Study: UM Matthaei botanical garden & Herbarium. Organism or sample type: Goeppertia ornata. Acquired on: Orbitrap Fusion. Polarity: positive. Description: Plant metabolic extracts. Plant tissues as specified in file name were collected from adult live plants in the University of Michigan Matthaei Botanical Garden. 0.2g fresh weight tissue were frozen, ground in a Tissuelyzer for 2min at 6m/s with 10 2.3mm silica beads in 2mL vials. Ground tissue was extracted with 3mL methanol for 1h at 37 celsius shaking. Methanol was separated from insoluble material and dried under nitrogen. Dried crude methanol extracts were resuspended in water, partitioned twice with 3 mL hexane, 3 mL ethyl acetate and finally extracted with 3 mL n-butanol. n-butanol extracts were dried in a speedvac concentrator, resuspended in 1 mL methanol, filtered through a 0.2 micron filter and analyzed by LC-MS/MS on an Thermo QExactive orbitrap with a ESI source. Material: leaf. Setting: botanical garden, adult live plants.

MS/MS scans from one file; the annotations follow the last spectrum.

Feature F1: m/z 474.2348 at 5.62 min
468.192; 2.4%
294.216; 2.8%
209.155; 4.6% (C13H21O2+)
191.143; 100.0% (C13H19O+)
173.133; 22.3% (C13H17+)
149.133; 9.7% (C11H17+)
147.117; 9.7% (C11H15+)
135.081; 7.3% (C9H11O+)
133.101; 65.5% (C10H13+)
123.081; 2.5%
121.101; 14.4% (C9H13+)
107.086; 4.6% (C8H11+)
105.070; 2.8%
97.065; 11.5% (C6H9O+)
95.086; 6.6% (C7H11+)
85.066; 6.4% (C5H9O+)
81.070; 2.5%
71.050; 9.0% (C4H7O+)
Feature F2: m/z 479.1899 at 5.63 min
479.189; 100.0% (C22H32NaO10+ precursor)
435.200; 12.4% (C21H32NaO8+ loss of CO2)
341.110; 2.2%
337.101; 2.1%
289.053; 90.2% (C9H14NaO9+)
287.037; 3.5%
271.041; 2.6%
245.063; 6.4% (C8H14NaO7+)
197.855; 2.0%
144.103; 2.1%
108.119; 2.0%
102.937; 2.1%
Feature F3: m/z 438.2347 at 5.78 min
337.866; 5.6%
337.828; 3.7%
241.180; 6.6% (C14H25O3+)
223.169; 20.9% (C14H23O2+)
205.159; 8.3% (C14H21O+)
177.164; 8.9% (C13H21+)
173.154; 83.7% (C10H21O2+)
159.029; 3.8%
155.143; 3.4%
145.049; 3.5%
129.128; 15.2% (C8H17O+)
127.039; 11.9% (C6H7O3+)
109.029; 4.8% (C6H5O2+)
105.019; 7.4% (C3H5O4+)
99.081; 100.0% (C6H11O+)
97.029; 3.8%
85.029; 10.8% (C4H5O2+)
71.086; 27.9% (C5H11+)
Feature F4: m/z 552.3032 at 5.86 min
223.169; 100.0% (C14H23O2+)
205.159; 53.0% (C14H21O+)
187.148; 28.1% (C14H19+)
167.107; 19.7% (C10H15O2+)
163.148; 43.9% (C12H19+)
153.091; 21.3% (C9H13O2+)
149.096; 18.4% (C10H13O+)
145.101; 5.3% (C11H13+)
145.049; 7.3% (C6H9O4+)
135.081; 19.3% (C9H11O+)
131.085; 7.3% (C10H11+)
121.102; 9.7% (C9H13+)
109.101; 9.1% (C8H13+)
107.086; 12.7% (C8H11+)
95.086; 10.4% (C7H11+)
93.070; 19.3% (C7H9+)
85.029; 7.0% (C4H5O2+)
81.070; 9.2% (C6H9+)
Feature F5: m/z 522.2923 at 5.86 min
259.081; 8.4% (C11H15O7+)
241.071; 7.5% (C11H13O6+)
223.060; 7.1% (C11H11O5+)
211.169; 10.0% (C13H23O2+)
193.159; 55.6% (C13H21O+)
177.164; 8.6% (C13H21+)
175.148; 100.0% (C13H19+)
163.060; 11.2% (C6H11O5+)
147.117; 6.8% (C11H15+)
145.050; 33.7% (C6H9O4+)
133.050; 51.6% (C5H9O4+)
127.039; 22.7% (C6H7O3+)
119.086; 7.6% (C9H11+)
115.039; 29.9% (C5H7O3+)
97.029; 32.6% (C5H5O2+)
85.029; 40.4% (C4H5O2+)
73.029; 51.4% (C3H5O2+)
69.034; 8.3% (C4H5O+)
Feature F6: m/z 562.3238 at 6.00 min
469.365; 4.3%
325.111; 4.3%
203.179; 100.0% (C15H23+)
175.148; 5.2% (C13H19+)
163.060; 20.4% (C6H11O5+)
161.132; 5.5% (C12H17+)
147.117; 18.2% (C11H15+)
145.050; 46.9% (C6H9O4+)
133.102; 4.7% (C10H13+)
127.039; 24.2% (C6H7O3+)
121.102; 9.0% (C9H13+)
109.101; 13.4% (C8H13+)
107.086; 9.0% (C8H11+)
97.029; 8.7% (C5H5O2+)
95.086; 10.4% (C7H11+)
93.070; 4.3% (C7H9+)
85.029; 45.6% (C4H5O2+)
81.070; 8.4% (C6H9+)
Feature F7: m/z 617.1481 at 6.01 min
617.148; 100.0% (C27H30NaO15+ precursor)
573.158; 32.1% (C26H30NaO13+ loss of CO2)
531.146; 14.8%
407.131; 27.2% (C18H24NaO9+)
369.095; 23.4% (C18H18NaO7+)
337.922; 10.2%
337.887; 8.4%
271.043; 11.4% (C9H12NaO8+)
156.103; 5.0%
145.816; 6.5%
Feature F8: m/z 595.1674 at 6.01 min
455.134; 6.3% (C24H23O9+)
413.124; 4.0% (C22H21O8+)
347.112; 100.0% (C18H19O7+)
329.102; 4.0% (C18H17O6+)
275.055; 18.0% (C14H11O6+)
233.045; 11.9% (C12H9O5+)
209.044; 20.3% (C10H9O5+)
207.065; 47.6% (C11H11O4+)
193.050; 9.9% (C10H9O4+)
185.045; 4.1% (C8H9O5+)
175.039; 3.5%
167.034; 9.5% (C8H7O4+)
159.029; 6.3% (C6H7O5+)
127.039; 11.1% (C6H7O3+)
109.029; 5.8% (C6H5O2+)
105.019; 3.5%
97.029; 4.1% (C5H5O2+)
85.029; 11.6% (C4H5O2+)

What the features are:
F1 (474.2348): Likely formula C22H32O10 ([M+NH4]+, ion C22H36NO10+).
F2 (479.1899): Likely formula C22H32O10 ([M+Na]+, ion C22H32NaO10+).
Ranked candidates for C22H32O10 [M+Na]+: CC1=CC(=O)CC(C)(C)C1C=CC(C)OC1OC(COC(=O)CC(=O)O)C(O)C(O)C1O (in silico) 0.16; CC(=O)C=CC1C(C)=CC(OC2OC(COC(=O)CC(=O)O)C(O)C(O)C2O)CC1(C)C (in silico) 0.03; none of these 0.81
F3 (438.2347): Likely formula C19H32O10 ([M+NH4]+, ion C19H36NO10+).
F4 (552.3032): Likely formula C25H42O12 ([M+NH4]+, ion C25H46NO12+). Likely class: Fatty Acyls.
F5 (522.2923): Likely formula C24H40O11 ([M+NH4]+, ion C24H44NO11+).
F6 (562.3238): Likely formula C27H44O11 ([M+NH4]+, ion C27H48NO11+).
F7 (617.1481): The ion is C27H30NaO15+.
F8 (595.1674): The ion is C27H31O15+.
